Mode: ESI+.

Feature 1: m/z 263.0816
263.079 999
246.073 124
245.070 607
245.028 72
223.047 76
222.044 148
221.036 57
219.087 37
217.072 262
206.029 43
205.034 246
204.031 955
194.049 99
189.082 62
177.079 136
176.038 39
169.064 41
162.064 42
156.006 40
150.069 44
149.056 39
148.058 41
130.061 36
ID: C13H12FN2O3+; most likely C13H11FN2O3 as [M+H]+. No structure assigned. Class: Quinolines and derivatives. RT = 3.6 min.
Chance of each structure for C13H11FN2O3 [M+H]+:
Nc1cc2c(cc1F)c(=O)c(C(=O)O)cn2C1CC1: 0.38
other: 0.62
Peaks:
263.079 C13H12FN2O3+ precursor
245.070 C13H10FN2O2+
221.036 C10H6FN2O3+
189.082 C11H10FN2+
150.069 C9H9FN+

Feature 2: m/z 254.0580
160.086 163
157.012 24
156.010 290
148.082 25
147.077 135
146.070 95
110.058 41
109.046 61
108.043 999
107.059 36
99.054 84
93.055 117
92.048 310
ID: C10H12N3O3S+; most likely C10H11N3O3S as [M+H]+. No structure assigned. Class: Benzene and substituted derivatives. RT = 3.1 min.
Peaks:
160.086 C9H10N3+
156.010 C6H6NO2S+
146.070 C8H8N3+
110.058 C6H8NO+
108.043 C6H6NO+
99.054 C4H7N2O+
92.048 C6H6N+

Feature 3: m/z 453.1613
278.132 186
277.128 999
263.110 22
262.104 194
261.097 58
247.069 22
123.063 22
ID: C19H25N4O9+; most likely C19H24N4O9 as [M+H]+. No structure assigned. Class: Organooxygen compounds. RT = 0.8 min.
Peaks:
277.128 C13H17N4O3+

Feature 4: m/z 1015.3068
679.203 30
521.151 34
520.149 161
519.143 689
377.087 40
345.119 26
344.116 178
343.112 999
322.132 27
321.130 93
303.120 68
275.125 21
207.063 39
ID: Composition C46H56NaO24+; not identified further. RT = 3.9 min.
Chance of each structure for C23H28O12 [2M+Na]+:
mycophenolic acid acyl glucuronide, COc1c(C)c2c(c(O)c1CC=C(C)CCC(=O)OC1OC(C(=O)O)C(O)C(O)C1O)C(=O)OC2: 0.30
mycophenolic acid glucuronide, COc1c(C)c2c(c(OC3OC(C(=O)O)C(O)C(O)C3O)c1CC=C(C)CCC(=O)O)C(=O)OC2: 0.25
other: 0.45

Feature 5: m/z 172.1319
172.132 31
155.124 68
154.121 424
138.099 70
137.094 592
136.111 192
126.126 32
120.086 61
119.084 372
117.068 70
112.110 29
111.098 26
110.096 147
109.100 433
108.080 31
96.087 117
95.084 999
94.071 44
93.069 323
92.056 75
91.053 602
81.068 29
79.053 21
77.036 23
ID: Composition C9H18NO2+; not identified further. RT = 1.0 min.
Peaks:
172.132 C9H18NO2+ precursor
154.121 C9H16NO+
137.094 C9H13O+
136.111 C9H14N+
119.084 C9H11+
110.096 C7H12N+
109.100 C8H13+
95.084 C7H11+
93.069 C7H9+
91.053 C7H7+

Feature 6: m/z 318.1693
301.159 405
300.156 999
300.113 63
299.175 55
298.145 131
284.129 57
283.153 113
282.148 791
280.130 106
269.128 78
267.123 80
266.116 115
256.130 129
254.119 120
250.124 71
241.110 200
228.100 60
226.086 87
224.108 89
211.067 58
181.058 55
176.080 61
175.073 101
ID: Composition C18H24NO4+; not identified further. RT = 1.4 min.
Peaks:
300.156 C18H22NO3+
284.129 C17H18NO3+
282.148 C18H20NO2+
266.116 C17H16NO2+
256.130 C16H18NO2+
228.100 C14H14NO2+
175.073 C11H11O2+

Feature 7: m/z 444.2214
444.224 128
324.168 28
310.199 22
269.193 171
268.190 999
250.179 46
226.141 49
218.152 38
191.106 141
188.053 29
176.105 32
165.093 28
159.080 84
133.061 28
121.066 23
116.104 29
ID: C21H34NO9+; most likely C21H33NO9 as [M+H]+. No structure assigned. RT = 3.0 min.
Chance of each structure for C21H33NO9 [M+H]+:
COCCc1ccc(OCC(CNC(C)C)OC2OC(C(=O)O)C(O)C(O)C2O)cc1 (in silico): 0.22
other: 0.78
Peaks:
444.224 C21H34NO9+ precursor
268.190 C15H26NO3+
250.179 C15H24NO2+
226.141 C12H20NO3+
191.106 C12H15O2+
159.080 C11H11O+

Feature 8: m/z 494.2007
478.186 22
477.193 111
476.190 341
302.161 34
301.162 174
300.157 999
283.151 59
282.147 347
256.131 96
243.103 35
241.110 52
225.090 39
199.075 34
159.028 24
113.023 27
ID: C24H32NO10+; most likely C24H31NO10 as [M+H]+. No structure assigned. RT = 0.9 min.
Peaks:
476.190 C24H30NO9+
300.157 C18H22NO3+
282.147 C18H20NO2+
256.131 C16H18NO2+

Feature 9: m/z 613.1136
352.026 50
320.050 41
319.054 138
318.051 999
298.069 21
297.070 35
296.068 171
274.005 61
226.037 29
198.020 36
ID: Composition C24H26N6NaO8S2+; not identified further. RT = 3.5 min

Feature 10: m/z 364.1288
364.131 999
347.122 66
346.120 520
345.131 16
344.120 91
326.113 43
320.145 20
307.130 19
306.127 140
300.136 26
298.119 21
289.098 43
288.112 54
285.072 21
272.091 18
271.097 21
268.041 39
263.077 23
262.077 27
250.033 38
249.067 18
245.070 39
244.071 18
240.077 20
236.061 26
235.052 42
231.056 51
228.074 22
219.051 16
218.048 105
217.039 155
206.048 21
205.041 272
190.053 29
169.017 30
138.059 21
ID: C17H19FN3O5+; most likely C17H18FN3O5 as [M+H]+. No structure assigned. Class: Quinolines and derivatives. RT = 2.9 min.
Peaks:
364.131 C17H19FN3O5+ precursor
346.120 C17H17FN3O4+
344.120 C17H18N3O5+
289.098 C15H14FN2O3+
288.112 C15H15FN3O2+
285.072 C16H13O5+
268.041 C15H7FNO3+
262.077 C16H9FN3+
236.061 C14H7FN3+
205.041 C10H6FN2O2+

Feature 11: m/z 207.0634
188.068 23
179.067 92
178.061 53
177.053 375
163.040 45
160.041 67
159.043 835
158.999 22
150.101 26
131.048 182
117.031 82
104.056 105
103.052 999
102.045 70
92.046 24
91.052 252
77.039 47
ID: Composition C11H11O4+; not identified further. RT = 3.8 min.
Peaks:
179.067 C10H11O3+
177.053 C10H9O3+
159.043 C10H7O2+
131.048 C9H7O+
103.052 C8H7+
77.039 C6H5+

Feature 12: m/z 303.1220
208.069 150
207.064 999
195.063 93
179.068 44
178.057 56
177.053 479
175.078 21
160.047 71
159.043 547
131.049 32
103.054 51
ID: mycophenolic acid, COc1c(C)c2c(c(O)c1CC=C(C)CCC(=O)O)C(=O)OC2 or a close isomer (C17H20O6, [M+H-H2O]+). RT = 3.3 min.
Chance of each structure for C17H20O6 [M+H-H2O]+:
mycophenolic acid, COc1c(C)c2c(c(O)c1CC=C(C)CCC(=O)O)C(=O)OC2: 0.44
COc1c(C)c2c(c(O)c1CC=C(C)CCC(=O)O)CC(=O)O2: 0.03
other: 0.53
Peaks:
207.064 C11H11O4+
195.063 C10H11O4+
179.068 C10H11O3+
177.053 C10H9O3+
159.043 C10H7O2+
103.054 C8H7+

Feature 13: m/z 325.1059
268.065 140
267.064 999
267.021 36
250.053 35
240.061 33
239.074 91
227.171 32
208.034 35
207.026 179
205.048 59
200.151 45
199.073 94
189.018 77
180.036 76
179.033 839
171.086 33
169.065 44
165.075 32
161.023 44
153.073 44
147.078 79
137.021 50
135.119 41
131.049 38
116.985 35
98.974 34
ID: C19H17O5+; most likely C19H16O5 as [M+H]+. No structure assigned. Class: Coumarins and derivatives. RT = 4.8 min.
Chance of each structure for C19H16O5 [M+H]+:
6-hydroxywarfarin, CC(=O)CC(c1ccccc1)c1c(O)c2cc(O)ccc2oc1=O: 0.46
7-Hydroxywarfarin, CC(=O)CC(c1ccccc1)c1c(O)c2ccc(O)cc2oc1=O: 0.25
R-8-Hydroxywarfarin, CC(=O)CC(c1ccccc1)c1c(O)c2cccc(O)c2oc1=O: 0.17
other: 0.12
Peaks:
267.064 C16H11O4+
207.026 C10H7O5+
205.048 C11H9O4+
199.073 C13H11O2+
179.033 C9H7O4+
169.065 C12H9O+
161.023 C9H5O3+
147.078 C10H11O+
137.021 C7H5O3+

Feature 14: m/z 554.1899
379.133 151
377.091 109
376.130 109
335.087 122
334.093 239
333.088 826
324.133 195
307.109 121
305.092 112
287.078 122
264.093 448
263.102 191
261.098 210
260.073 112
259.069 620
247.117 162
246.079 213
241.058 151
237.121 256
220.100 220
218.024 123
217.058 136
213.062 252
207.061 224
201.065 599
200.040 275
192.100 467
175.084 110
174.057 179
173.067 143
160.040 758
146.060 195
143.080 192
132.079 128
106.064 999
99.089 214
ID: Composition C23H32N5O9S+; not identified further. Another ion of the same compound would help confirm this. RT = 3.7 min.
Peaks:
264.093 C7H14N5O6+
207.061 C6H11N2O6+
192.100 C11H14NO2+
175.084 C10H11N2O+
174.057 C7H12NO2S+
146.060 C9H8NO+
143.080 C6H11N2O2+
132.079 C9H10N+
106.064 C7H8N+

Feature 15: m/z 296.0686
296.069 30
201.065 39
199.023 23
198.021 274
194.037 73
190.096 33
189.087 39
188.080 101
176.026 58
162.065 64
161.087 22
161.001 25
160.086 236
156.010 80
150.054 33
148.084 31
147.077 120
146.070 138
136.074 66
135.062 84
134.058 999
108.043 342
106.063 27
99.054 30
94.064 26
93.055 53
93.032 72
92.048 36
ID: C12H13N3O4S, seen as [M+H]+; assigned to Acetyl-sulfamethoxazole, CC(=O)Nc1ccc(S(=O)(=O)Nc2cc(C)on2)cc1. Class: Benzene and substituted derivatives. RT = 3.5 min.
Chance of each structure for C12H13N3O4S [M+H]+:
Acetyl-sulfamethoxazole, CC(=O)Nc1ccc(S(=O)(=O)Nc2cc(C)on2)cc1: 0.96
other: 0.04
Peaks:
296.069 C12H14N3O4S+ precursor
198.021 C8H8NO3S+ (*S(=O)(=O)c1ccc(NC(C)=O)cc1)
194.037 C8H8N3OS+
188.080 C10H10N3O+
176.026 C8H6N3S+
162.065 C8H8N3O+
160.086 C9H10N3+
156.010 C6H6NO2S+
146.070 C8H8N3+
136.074 C8H10NO+ (*c1ccc(NC(C)=O)cc1)
134.058 C8H8NO+ (*c1ccc(NC(C)=O)cc1)
108.043 C6H6NO+
93.055 C3H9O3+
93.032 C6H5O+

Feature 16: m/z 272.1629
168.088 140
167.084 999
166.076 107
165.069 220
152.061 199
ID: Composition C17H22NO2+; not identified further. RT = 4.2 min.
Peaks:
167.084 C13H11+

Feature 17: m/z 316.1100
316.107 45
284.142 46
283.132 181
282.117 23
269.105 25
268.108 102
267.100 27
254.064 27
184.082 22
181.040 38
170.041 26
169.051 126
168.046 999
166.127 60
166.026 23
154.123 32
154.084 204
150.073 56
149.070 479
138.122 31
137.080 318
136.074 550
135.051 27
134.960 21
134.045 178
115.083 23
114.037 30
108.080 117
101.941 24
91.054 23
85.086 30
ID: C16H17N3O2S, seen as [M+H]+; assigned to Omeprazole 4-desmethylthioether, COc1ccc2nc(SCc3[nH]cc(C)c(=O)c3C)[nH]c2c1. Class: Benzimidazoles. RT = 3.2 min.
Chance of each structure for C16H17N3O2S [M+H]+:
Omeprazole 4-desmethylthioether, COc1ccc2nc(SCc3[nH]cc(C)c(=O)c3C)[nH]c2c1: 0.91
other: 0.09
Peaks:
316.107 C16H18N3O2S+ precursor
268.108 C15H14N3O2+
168.046 C8H10NOS+ (*SCc1[nH]cc(C)c(=O)c1C)
154.084 C8H12NO2+
149.070 C8H9N2O+ (*c1nc2ccc(OC)cc2[nH]1)
136.074 C8H10NO+ (*Cc1[nH]cc(C)c(=O)c1C)
108.080 C7H10N+

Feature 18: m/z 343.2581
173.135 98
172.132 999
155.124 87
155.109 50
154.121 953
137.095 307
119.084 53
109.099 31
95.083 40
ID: Composition C18H35N2O4+; not identified further. Class: Carboxylic acids and derivatives. RT = 1.0 min.
Peaks:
172.132 C9H18NO2+
154.121 C9H16NO+
137.095 C9H13O+
119.084 C9H11+

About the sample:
Species: Homo sapiens
Instrument: maXis
Sample metadata: material: plasma
Title: S aureus infection biomarkers
MassIVE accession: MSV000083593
